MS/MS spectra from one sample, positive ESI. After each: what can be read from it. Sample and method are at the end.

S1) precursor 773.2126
strong (>30%): 303.050 [C15H11O7+]
medium (5-30%): 71.050 [C4H7O+] 85.029 [C4H5O2+] 129.054 [C6H9O3+] 304.052
weak (<5%): 63.890
Interpretation: C33H40O21, [M+H]+: C1(CO)OC(OC2C(C)OC(Oc3c(-c4ccc(O)c(O)c4)oc4cc(OC5OC(CO)C(O)C(O)C5O)cc(O)c4c3=O)C(O)C2O)C(O)C(O)C1O or an isomer (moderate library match). Compound class: Phenylpropanoids and polyketides > Flavonoids. Eluted at 91 s.

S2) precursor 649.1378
strong (>30%): 347.094 [C12H20NaO10+]
medium (5-30%): 185.041 324.024 [C15H9NaO7+•] 348.098
Interpretation: Level 2: C27H30O17 | [M+Na]+ | O=c1c(OC2OC(CO)C(OC3OC(CO)C(O)C(O)C3O)C(O)C2O)c(-c2ccc(O)c(O)c2)oc2cc(O)cc(O)c12 Stereochemistry is not determined. Class: Phenylpropanoids and polyketides / Flavonoids. Eluted at 101 s.

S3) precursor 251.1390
strong (>30%): 163.039 [C9H7O3+ (loss of C4H12N2)]
medium (5-30%): 72.081 [C4H10N+] 89.108 [C4H13N2+] 164.042 234.113 [C13H16NO3+ (loss of NH3)]
weak (<5%): 232.154
Interpretation: Formula C13H18N2O3, ion [M+H]+. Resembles Caffeoyl putrescin (C(CN)CCNC(=O)C=Cc1ccc(O)c(O)c1) but not peak for peak; possibly an isomer. Belongs to Cinnamic acids and derivatives. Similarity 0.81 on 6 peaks. Eluted at 58 s.

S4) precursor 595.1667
strong (>30%): 295.060 [C17H11O5+] 307.060 [C18H11O5+] 325.071 [C18H13O6+] 337.071 [C19H13O6+] 349.070 379.082 391.081 403.081
medium (5-30%): 326.074 351.087 [C20H15O6+] 355.080 [C19H15O7+] 361.070 365.103 [C21H17O6+] 375.087 409.092 421.091 427.103 [C22H19O9+] 439.102
Interpretation: [M+H]+ of Vicenin 2 (C27H30O15); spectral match. O=c1cc(-c2ccc(O)cc2)oc2c(C3OC(CO)C(O)C(O)C3O)c(O)c(C3OC(CO)C(O)C(O)C3O)c(O)c12. (Flavonoids). Eluted at 91 s.

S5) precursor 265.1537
strong (>30%): 177.054 [C10H9O3+ feruloyl acylium] 265.152 [C14H21N2O3+ (precursor)]
medium (5-30%): 72.081 [C4H10N+ from *CCCCN] 142.950 145.028 [C9H5O2+] 178.058
Interpretation: Level 2: Feruloylputrescine | C14H20N2O3 | [M+H]+ | COc1cc(C=CC(=O)NCCCCN)ccc1O No standard was run, so an isomer is possible. (Phenylpropanoids and polyketides > Cinnamic acids and derivatives). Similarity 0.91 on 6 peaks. Eluted at 77 s.

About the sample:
Organism: Euphorbiaceae
Mass spectrometer: Q-Exactive Plus
Preparation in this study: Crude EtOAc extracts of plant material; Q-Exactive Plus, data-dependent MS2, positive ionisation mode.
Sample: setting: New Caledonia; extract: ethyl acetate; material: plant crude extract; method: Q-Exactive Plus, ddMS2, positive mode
Project: New Caledonian Euphorbiaceae part1
MassIVE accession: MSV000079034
